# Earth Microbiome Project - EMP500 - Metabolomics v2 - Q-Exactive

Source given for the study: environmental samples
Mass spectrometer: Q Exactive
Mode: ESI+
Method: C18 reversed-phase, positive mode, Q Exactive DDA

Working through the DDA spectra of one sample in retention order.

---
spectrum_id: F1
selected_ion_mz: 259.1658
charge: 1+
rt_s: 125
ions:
- [57.070, 22]
- [67.055, 2, "C5H7+"]
- [69.034, 2]
- [69.070, 1, "C5H9+"]
- [70.066, 1, "C4H8N+"]
- [84.045, 3, "C4H6NO+"]
- [84.081, 100, "C5H10N+"]
- [85.028, 2]
- [85.065, 18, "C5H9O+"]
- [86.097, 4, "C5H12N+"]
- [97.028, 2]
- [101.060, 1, "C5H9O2+"]
- [101.108, 7, "C5H13N2+"]
- [102.091, 1, "C5H12NO+"]
- [112.076, 2, "C6H10NO+"]
- [120.081, 5]
- [123.044, 1]
- [129.102, 56, "C6H13N2O+"]
- [130.086, 27, "C6H12NO2+"]
- [137.060, 2]
- [147.113, 14]
- [168.138, 2]
- [177.091, 1]
- [181.086, 1]
- [181.134, 3]
- [195.101, 3]
- [195.149, 2]
- [196.134, 3, "C11H18NO2+ (loss of CH5NO2)"]
- [199.086, 2]
- [205.086, 1]
- [213.113, 1]
- [223.097, 3]
- [241.154, 4, "C12H21N2O3+ (loss of H2O)"]
- [242.140, 1, "C12H20NO4+ (loss of NH3)"]
- [259.166, 48, "C12H23N2O4+ precursor"]
ID: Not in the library, but it fragments like a known compound (CCCC=CC(=O)NC(CCCCN)C(=O)O) offset by +15.9949 = +O. (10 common, 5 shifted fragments) Ion C12H23N2O4+, neutral C12H22N2O4. Most simply an extra oxygen (hydroxylated or oxidized form), position undetermined. Treat the relationship as a lead only.

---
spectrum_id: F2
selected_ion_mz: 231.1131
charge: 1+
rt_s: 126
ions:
- [55.055, 2, "C4H7+"]
- [69.070, 2, "C5H9+"]
- [70.065, 1, "C4H8N+"]
- [72.081, 26, "C4H10N+"]
- [83.061, 3, "C4H7N2+"]
- [83.086, 1]
- [84.081, 1]
- [86.097, 4]
- [87.044, 9, "C4H7O2+"]
- [98.975, 2]
- [107.050, 1]
- [114.055, 1, "C5H8NO2+"]
- [116.986, 1]
- [118.065, 5, "C8H8N+"]
- [119.086, 1]
- [120.081, 1, "C8H10N+"]
- [130.065, 1]
- [131.049, 1, "C9H7O+"]
- [132.102, 5]
- [134.997, 1]
- [143.086, 2, "C11H11+ (loss of C2H4N2O2)"]
- [144.045, 23, "C9H6NO+ (loss of C4H9NO)"]
- [145.076, 16, "C9H9N2+ (loss of C4H6O2)"]
- [161.012, 1]
- [161.096, 1]
- [168.081, 1, "C12H10N+ (loss of CH5NO2)"]
- [170.096, 5, "C12H12N+ (loss of CH3NO2)"]
- [171.116, 1]
- [173.096, 1, "C12H13O+ (loss of CH2N2O)"]
- [185.133, 1]
- [186.092, 1]
- [189.127, 1]
- [213.103, 14, "C13H13N2O+ (loss of H2O)"]
- [213.128, 1]
- [214.087, 1]
- [231.113, 100, "C13H15N2O2+ precursor"]
ID: Ion formula C13H15N2O2+; adduct and structure open. Confidence 0.99.

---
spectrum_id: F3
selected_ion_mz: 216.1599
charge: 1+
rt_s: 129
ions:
- [60.045, 2]
- [67.055, 2]
- [69.034, 1]
- [69.070, 1]
- [70.065, 1]
- [71.049, 2]
- [72.081, 2]
- [84.045, 2]
- [84.081, 1]
- [86.060, 49, "C4H8NO+"]
- [86.097, 1]
- [87.044, 35, "C4H7O2+"]
- [95.086, 8, "C7H11+"]
- [98.060, 10, "C5H8NO+"]
- [100.076, 3]
- [113.096, 2]
- [124.076, 2]
- [126.091, 1]
- [128.071, 1]
- [130.123, 16, "C7H16NO+ (loss of C4H6O2)"]
- [146.060, 1]
- [170.060, 2]
- [172.133, 2]
- [180.138, 4, "C11H18NO+ (loss of 2 H2O)"]
- [188.071, 7]
- [198.149, 100, "C11H20NO2+ (loss of H2O)"]
- [206.045, 2]
- [216.160, 28, "C11H22NO3+ precursor"]
ID: C11H22NO3+; most likely C11H21NO3 as [M+H]+. No structure assigned. Class: Carboxylic acids and derivatives. Confidence 0.93.

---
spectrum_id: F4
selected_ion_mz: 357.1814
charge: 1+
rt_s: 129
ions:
- [70.065, 8, "C4H8N+"]
- [72.081, 3, "C4H10N+"]
- [84.081, 4, "C5H10N+"]
- [86.097, 21, "C5H12N+"]
- [95.086, 2, "C7H11+"]
- [108.081, 16, "C7H10N+"]
- [112.112, 3, "C7H14N+"]
- [116.071, 14, "C5H10NO2+"]
- [122.097, 5, "C8H12N+"]
- [128.071, 2, "C6H10NO2+"]
- [129.066, 2, "C5H9N2O2+"]
- [129.102, 2, "C6H13N2O+"]
- [130.086, 19, "C6H12NO2+"]
- [132.081, 2, "C9H10N+"]
- [138.092, 3, "C8H12NO+"]
- [140.107, 2, "C8H14NO+"]
- [155.118, 3, "C8H15N2O+"]
- [160.076, 39, "C10H10NO+"]
- [180.065, 2, "C9H10NO3+"]
- [182.129, 5]
- [183.113, 8, "C9H15N2O2+"]
- [187.087, 2, "C11H11N2O+"]
- [196.145, 2]
- [197.129, 3, "C10H17N2O2+"]
- [198.112, 7, "C10H16NO3+"]
- [200.140, 6]
- [210.124, 3]
- [214.156, 3]
- [226.088, 2]
- [228.135, 3]
- [267.150, 4, "C17H19N2O+ (loss of C3H6O3)"]
- [281.129, 3, "C17H17N2O2+ (loss of C3H8O2)"]
- [297.160, 7, "C18H21N2O2+ (loss of C2H4O2)"]
- [325.118, 2]
- [339.172, 4, "C20H23N2O3+ (loss of H2O)"]
- [357.183, 100, "C20H25N2O4+ precursor"]
ID: Ion formula probably C20H25N2O4+. Confidence 0.67.

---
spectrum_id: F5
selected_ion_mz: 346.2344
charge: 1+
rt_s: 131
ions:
- [55.055, 1]
- [56.050, 2]
- [69.070, 3]
- [70.066, 1]
- [72.081, 39, "C4H10N+"]
- [73.084, 1]
- [74.060, 3]
- [84.081, 1]
- [86.097, 100, "C5H12N+"]
- [87.100, 1]
- [88.039, 1]
- [116.071, 8, "C5H10NO2+"]
- [118.086, 2]
- [120.081, 1]
- [127.087, 2]
- [132.102, 1]
- [134.081, 25, "C5H12NO3+"]
- [142.086, 2]
- [144.066, 5, "C6H10NO3+"]
- [152.071, 1]
- [169.098, 1]
- [183.112, 3]
- [185.165, 50, "C10H21N2O+"]
- [187.108, 18, "C8H15N2O3+"]
- [201.123, 5, "C9H17N2O3+"]
- [213.160, 16, "C11H21N2O2+"]
- [215.104, 4]
- [215.139, 7, "C10H19N2O3+"]
- [229.119, 5, "C10H17N2O4+"]
- [229.156, 2]
- [233.113, 4, "C9H17N2O5+"]
- [233.149, 2]
- [283.184, 1]
- [328.223, 5, "C16H30N3O4+ (loss of H2O)"]
ID: C16H32N3O5+; most likely C16H31N3O5 as [M+H]+. No structure assigned. Confidence 0.98.

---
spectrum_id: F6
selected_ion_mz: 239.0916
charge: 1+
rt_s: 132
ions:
- [105.070, 1]
- [121.065, 2]
- [133.065, 2]
- [147.080, 2]
- [149.060, 3]
- [151.076, 11, "C9H11O2+ (loss of C3H4O3)"]
- [161.060, 9, "C10H9O2+ (loss of C2H6O3)"]
- [165.091, 1]
- [167.070, 2]
- [175.075, 15, "C11H11O2+ (loss of CH2O2 + H2O)"]
- [179.070, 100, "C10H11O3+ (loss of C2H4O2)"]
- [193.085, 3]
- [197.081, 2]
- [203.070, 2]
- [221.081, 5, "C12H13O4+ (loss of H2O)"]
- [239.091, 14, "C12H15O5+ precursor"]
ID: C12H15O5+; most likely C12H14O5 as [M+H]+. No structure assigned. Confidence 0.72.

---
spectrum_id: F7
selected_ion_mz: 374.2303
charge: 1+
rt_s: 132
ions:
- [69.070, 3]
- [70.065, 1]
- [72.081, 32, "C4H10N+"]
- [84.045, 8, "C4H6NO+"]
- [84.081, 16, "C5H10N+"]
- [85.084, 5]
- [86.097, 100, "C5H12N+"]
- [87.100, 1]
- [96.044, 1]
- [101.107, 1]
- [102.055, 5, "C4H8NO2+"]
- [116.071, 2]
- [129.102, 22, "C6H13N2O+"]
- [130.106, 8]
- [144.066, 28, "C6H10NO3+"]
- [144.102, 3]
- [146.118, 1]
- [147.076, 3]
- [158.118, 3]
- [162.076, 56, "C6H12NO4+"]
- [168.139, 2]
- [169.142, 2]
- [185.165, 64, "C10H21N2O+"]
- [198.167, 1]
- [199.181, 1]
- [200.184, 1]
- [213.160, 21, "C11H21N2O2+"]
- [243.190, 1]
- [257.187, 1]
- [261.145, 12, "C11H21N2O5+"]
- [296.185, 2]
- [314.195, 4]
- [356.205, 6]
ID: C17H32N3O6+; most likely C17H31N3O6 as [M+H]+. No structure assigned. Confidence 0.97.

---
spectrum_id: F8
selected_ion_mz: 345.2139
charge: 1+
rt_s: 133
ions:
- [55.055, 5, "C4H7+"]
- [61.029, 2]
- [70.065, 7, "C4H8N+"]
- [72.081, 100, "C4H10N+"]
- [85.029, 4, "C4H5O2+"]
- [86.097, 39, "C5H12N+"]
- [87.055, 6, "C3H7N2O+"]
- [110.060, 2]
- [116.071, 3]
- [127.087, 3]
- [132.102, 3]
- [141.102, 5, "C7H13N2O+"]
- [152.071, 3]
- [160.076, 3]
- [166.087, 8, "C9H12NO2+"]
- [169.097, 12, "C8H13N2O2+"]
- [182.117, 4]
- [183.113, 6, "C9H15N2O2+"]
- [186.076, 2]
- [186.124, 7, "C8H16N3O2+"]
- [187.109, 5, "C8H15N2O3+"]
- [197.092, 10, "C9H13N2O3+"]
- [198.075, 5]
- [200.140, 5, "C9H18N3O2+"]
- [211.108, 4]
- [212.092, 13, "C10H14NO4+"]
- [214.119, 26, "C9H16N3O3+"]
- [215.103, 3]
- [228.135, 12, "C10H18N3O3+"]
- [229.118, 10, "C10H17N2O4+"]
- [231.135, 2]
- [232.129, 5, "C9H18N3O4+"]
- [246.145, 14, "C10H20N3O4+ (loss of C5H9NO)"]
- [282.181, 11, "C14H24N3O3+ (loss of CH5NO2)"]
- [327.170, 2]
- [328.188, 3]
ID: C15H29N4O5+; most likely C15H28N4O5 as [M+H]+. No structure assigned. Class: Polypeptides. Confidence 0.93.
Possible structures for C15H28N4O5 [M+H]+ (probability): Val-Asn-Ile, CCC(C)C(NC(=O)C(CC(N)=O)NC(=O)C(N)C(C)C)C(=O)O 0.17; Val-Asn-Leu, CC(C)CC(NC(=O)C(CC(N)=O)NC(=O)C(N)C(C)C)C(=O)O 0.14; other 0.69

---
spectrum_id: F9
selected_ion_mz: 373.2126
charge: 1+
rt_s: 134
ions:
- [70.066, 2]
- [72.081, 6, "C4H10N+"]
- [84.081, 59, "C5H10N+"]
- [86.097, 30, "C5H12N+"]
- [101.107, 7, "C5H13N2+"]
- [102.055, 4, "C4H8NO2+"]
- [107.086, 2]
- [121.101, 2]
- [123.081, 2]
- [129.102, 100, "C6H13N2O+"]
- [139.112, 2]
- [144.081, 3]
- [146.060, 2]
- [146.118, 4]
- [147.077, 16, "C5H11N2O3+"]
- [158.060, 7, "C10H8NO+"]
- [160.076, 5, "C10H10NO+"]
- [168.138, 17, "C10H18NO+"]
- [183.150, 4]
- [184.133, 2]
- [197.165, 7, "C11H21N2O+"]
- [199.181, 8, "C11H23N2O+"]
- [224.176, 2]
- [228.171, 3]
- [242.187, 6]
- [245.187, 5]
- [260.197, 2]
- [266.154, 3]
- [295.181, 7, "C19H23N2O+ (loss of C2H6O3)"]
- [296.189, 2]
- [313.191, 15, "C19H25N2O2+ (loss of C2H4O2)"]
- [323.177, 2]
- [341.184, 3]
- [355.165, 9]
- [355.203, 22, "C21H27N2O3+ (loss of H2O)"]
- [373.214, 19, "C21H29N2O4+ precursor"]
ID: Formula C21H28N2O4 ([M+H]+), rings plus double bonds: 9. No structure assigned.

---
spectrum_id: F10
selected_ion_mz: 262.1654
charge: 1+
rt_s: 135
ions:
- [67.055, 1]
- [70.065, 2]
- [79.055, 2]
- [81.070, 2]
- [84.045, 1]
- [86.097, 5, "C5H12N+"]
- [87.100, 2]
- [88.039, 10, "C3H6NO2+"]
- [91.054, 2]
- [95.086, 2]
- [105.034, 2]
- [107.049, 1]
- [120.081, 10, "C8H10N+"]
- [121.101, 3]
- [130.065, 2]
- [138.128, 3]
- [145.101, 1]
- [163.112, 3]
- [166.123, 10, "C10H16NO+ (loss of C2H8O4)"]
- [173.096, 2]
- [174.127, 1]
- [175.086, 1]
- [180.138, 1]
- [182.154, 13, "C11H20NO+ (loss of CH4O4)"]
- [184.133, 100, "C10H18NO2+ (loss of C2H6O3)"]
- [191.107, 4]
- [198.149, 3]
- [202.126, 1]
- [202.144, 6, "C10H20NO3+ (loss of C2H4O2)"]
- [208.133, 6, "C12H18NO2+ (loss of 3 H2O)"]
- [209.118, 2]
- [217.097, 2]
- [226.144, 18, "C12H20NO3+ (loss of 2 H2O)"]
- [227.127, 1]
- [244.155, 6, "C12H22NO4+ (loss of H2O)"]
- [262.166, 31, "C12H24NO5+ precursor"]
ID: Ion formula C12H24NO5+; adduct and structure open. Confidence 1.00.

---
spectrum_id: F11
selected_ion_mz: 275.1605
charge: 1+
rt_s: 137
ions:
- [56.050, 1]
- [70.065, 1]
- [84.045, 51, "C4H6NO+"]
- [84.081, 1]
- [86.097, 100, "C5H12N+"]
- [87.100, 2]
- [102.055, 10, "C4H8NO2+"]
- [113.071, 1]
- [116.070, 3]
- [120.081, 2]
- [129.066, 9, "C5H9N2O2+"]
- [141.066, 8, "C6H9N2O2+"]
- [146.118, 81, "C7H16NO2+"]
- [147.121, 3]
- [152.107, 1]
- [162.076, 1]
- [173.108, 9, "C11H13N2+"]
- [197.129, 97, "C10H17N2O2+ (loss of C2H6O3)"]
- [204.143, 2]
- [211.151, 1]
- [215.118, 2]
- [215.137, 1]
- [225.124, 15, "C11H17N2O3+ (loss of CH6O2)"]
- [229.162, 2]
- [239.141, 1]
- [243.113, 10]
- [257.150, 35, "C12H21N2O4+ (loss of H2O)"]
ID: C12H23N2O5+; most likely C12H22N2O5 as [M+H]+. No structure assigned. Class: Carboxylic acids and derivatives. Confidence 0.99.
Possible structures for C12H22N2O5 [M+H]+ (probability): COC(=O)C(CC(C)C)NC(=O)C(N)CCC(=O)O (in silico) 0.18; other 0.82

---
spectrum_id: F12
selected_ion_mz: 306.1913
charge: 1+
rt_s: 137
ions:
- [60.045, 1]
- [62.061, 16, "C2H8NO+"]
- [67.054, 2]
- [70.065, 5, "C4H8N+"]
- [72.045, 8, "C3H6NO+"]
- [79.054, 2]
- [81.070, 3]
- [86.096, 3, "C5H12N+"]
- [88.076, 1]
- [93.070, 3]
- [95.086, 2]
- [112.075, 2]
- [114.055, 6, "C5H8NO2+"]
- [121.101, 4]
- [131.085, 2]
- [132.066, 21, "C5H10NO3+"]
- [138.128, 2]
- [145.101, 2]
- [147.092, 2]
- [149.096, 2]
- [163.111, 2]
- [182.154, 2]
- [184.132, 1]
- [191.106, 2]
- [192.138, 2]
- [210.149, 39, "C12H20NO2+ (loss of C2H8O4)"]
- [224.163, 1]
- [226.180, 6, "C13H24NO2+ (loss of CH4O4)"]
- [228.160, 77, "C12H22NO3+ (loss of C2H6O3)"]
- [234.149, 2]
- [244.191, 6, "C13H26NO3+ (loss of CH2O3)"]
- [246.170, 83, "C12H24NO4+ (loss of C2H4O2)"]
- [252.160, 26, "C14H22NO3+ (loss of 3 H2O)"]
- [270.170, 20, "C14H24NO4+ (loss of 2 H2O)"]
- [288.181, 13, "C14H26NO5+ (loss of H2O)"]
- [306.191, 100, "C14H28NO6+ precursor"]
ID: C14H28NO6+; most likely C14H27NO6 as [M+H]+. No structure assigned. Confidence 0.98.

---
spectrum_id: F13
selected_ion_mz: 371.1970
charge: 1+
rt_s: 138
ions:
- [70.065, 1]
- [72.081, 3, "C4H10N+"]
- [84.081, 1]
- [86.097, 2, "C5H12N+"]
- [93.070, 1]
- [108.081, 19, "C7H10N+"]
- [110.097, 1]
- [116.071, 2, "C5H10NO2+"]
- [117.070, 1]
- [122.096, 1]
- [129.102, 1]
- [132.044, 1]
- [132.081, 2, "C9H10N+"]
- [135.081, 1]
- [139.075, 1]
- [158.061, 2]
- [160.076, 46, "C10H10NO+"]
- [162.091, 1]
- [169.086, 2, "C9H13O3+"]
- [187.086, 2, "C11H11N2O+"]
- [201.102, 3, "C12H13N2O+"]
- [212.129, 3, "C11H18NO3+"]
- [265.134, 3, "C17H17N2O+"]
- [267.149, 9, "C17H19N2O+"]
- [269.165, 1]
- [295.181, 1]
- [309.160, 2, "C19H21N2O2+ (loss of C2H6O2)"]
- [311.139, 5, "C18H19N2O3+ (loss of C3H8O)"]
- [321.160, 5, "C20H21N2O2+ (loss of CH6O2)"]
- [327.135, 1]
- [339.134, 4]
- [339.171, 2, "C20H23N2O3+ (loss of CH4O)"]
- [341.186, 1]
- [353.149, 1]
- [353.187, 4, "C21H25N2O3+ (loss of H2O)"]
- [371.197, 100, "C21H27N2O4+ precursor"]
ID: C21H27N2O4+; most likely C21H26N2O4 as [M+H]+. No structure assigned. Confidence 0.98.
Possible structures for C21H26N2O4 [M+H]+ (probability): CC=C1CN2CCC3(C(=O)Nc4ccccc43)C2CC1C(CO)C(=O)OC 0.46; CCC1CN2CCC3(C(=O)Nc4ccccc43)C2CC1C(=COC)C(=O)O 0.08; other 0.46

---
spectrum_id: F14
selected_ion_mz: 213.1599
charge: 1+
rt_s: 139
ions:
- [55.055, 2]
- [69.070, 3]
- [70.065, 31, "C4H8N+"]
- [72.081, 43, "C4H10N+"]
- [86.097, 100, "C5H12N+"]
- [93.070, 2]
- [99.044, 1]
- [105.070, 2]
- [107.086, 11, "C8H11+"]
- [109.065, 1]
- [116.071, 8, "C5H10NO2+ (loss of C6H11N)"]
- [119.086, 2]
- [121.101, 9]
- [123.080, 2]
- [125.096, 1]
- [131.086, 2]
- [135.080, 3]
- [138.104, 3]
- [147.081, 3]
- [149.096, 12, "C10H13O+ (loss of CH8N2O)"]
- [151.076, 2]
- [151.112, 1]
- [153.091, 2]
- [165.091, 2]
- [167.107, 4]
- [177.091, 11]
- [185.071, 61]
- [185.165, 10, "C10H21N2O+ (loss of CO)"]
- [195.102, 5]
ID: Ion formula C11H21N2O2+; adduct and structure open. Confidence 1.00.

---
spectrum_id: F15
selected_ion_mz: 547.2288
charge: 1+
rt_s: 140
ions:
- [70.066, 3]
- [85.028, 4]
- [106.065, 3]
- [124.076, 12, "C7H10NO+"]
- [130.065, 6, "C9H8N+"]
- [142.087, 4]
- [180.081, 6, "C13H10N+"]
- [182.082, 2]
- [194.060, 3]
- [206.096, 3]
- [207.105, 3]
- [208.112, 9, "C15H14N+"]
- [224.107, 3]
- [226.087, 4]
- [241.133, 3]
- [246.128, 4, "C18H16N+"]
- [271.122, 3]
- [274.122, 10]
- [289.134, 5, "C19H17N2O+"]
- [302.117, 4]
- [305.129, 4, "C19H17N2O2+"]
- [306.148, 5]
- [307.146, 3]
- [313.119, 8, "C17H17N2O4+"]
- [317.130, 6]
- [318.147, 5]
- [319.145, 3]
- [334.144, 29, "C21H20NO3+"]
- [335.140, 3]
- [349.155, 17, "C21H21N2O3+"]
- [350.164, 3]
- [367.166, 100, "C21H23N2O4+"]
- [385.133, 10]
- [385.185, 9, "C19H29O8+"]
- [529.217, 8]
- [547.234, 21, "C27H35N2O10+ precursor"]
ID: C27H35N2O10+; most likely C27H34N2O10 as [M+H]+. No structure assigned. Confidence 0.98.

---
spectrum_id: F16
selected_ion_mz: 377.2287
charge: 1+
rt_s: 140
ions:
- [69.034, 3]
- [69.070, 5, "C5H9+"]
- [70.066, 4]
- [81.034, 2]
- [84.081, 2]
- [86.097, 33, "C5H12N+"]
- [96.045, 18, "C5H6NO+"]
- [98.097, 5, "C6H12N+"]
- [108.045, 2]
- [110.060, 2]
- [114.055, 3]
- [116.071, 6, "C5H10NO2+"]
- [120.081, 11, "C8H10N+"]
- [128.107, 2]
- [130.066, 3]
- [136.040, 2]
- [138.128, 5, "C9H16N+"]
- [164.107, 47, "C10H14NO+"]
- [166.123, 17, "C10H16NO+"]
- [175.087, 4, "C10H11N2O+"]
- [182.118, 13, "C10H16NO2+"]
- [200.128, 59, "C10H18NO3+"]
- [210.112, 11]
- [217.097, 2]
- [218.139, 6, "C10H20NO4+"]
- [228.123, 3]
- [234.125, 8]
- [245.186, 5, "C12H25N2O3+"]
- [255.170, 8, "C13H23N2O3+"]
- [277.192, 4]
- [295.202, 7, "C16H27N2O3+ (loss of CH6O4)"]
- [323.197, 100, "C17H27N2O4+ (loss of 3 H2O)"]
- [341.209, 5]
- [359.217, 8, "C17H31N2O6+ (loss of H2O)"]
- [368.174, 6]
- [368.677, 2]
ID: C17H33N2O7+; most likely C17H32N2O7 as [M+H]+. No structure assigned. Confidence 0.88.

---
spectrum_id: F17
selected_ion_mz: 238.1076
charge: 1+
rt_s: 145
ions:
- [56.050, 23, "C3H6N+"]
- [74.060, 57, "C3H8NO+"]
- [84.045, 3, "C4H6NO+"]
- [91.054, 82, "C7H7+ benzyl/tropylium"]
- [102.055, 81, "C4H8NO2+"]
- [120.066, 100, "C4H10NO3+ (*NC(C(=O)O)C(C)O)"]
- [121.084, 2]
- [174.091, 3, "C11H12NO+ (loss of CH2O2 + H2O)"]
- [192.102, 5, "C11H14NO2+ (loss of CH2O2)"]
- [202.086, 1, "C12H12NO2+ (loss of 2 H2O)"]
- [220.097, 7, "C12H14NO3+ (loss of H2O)"]
- [220.135, 1]
- [238.110, 5, "C12H16NO4+ precursor"]
ID: [M+H]+ of C12H15NO4; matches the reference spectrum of OC(C)C(NC(=O)Cc1ccccc1)C(=O)O.

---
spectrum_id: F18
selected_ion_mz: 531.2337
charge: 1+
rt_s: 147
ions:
- [70.065, 1]
- [213.103, 1]
- [214.110, 2]
- [265.134, 12, "C17H17N2O+"]
- [307.144, 2]
- [339.170, 4]
- [369.181, 100, "C21H25N2O4+"]
- [531.235, 34, "C27H35N2O9+ precursor"]
ID: Ion formula C27H35N2O9+; adduct and structure open. Confidence 0.94.
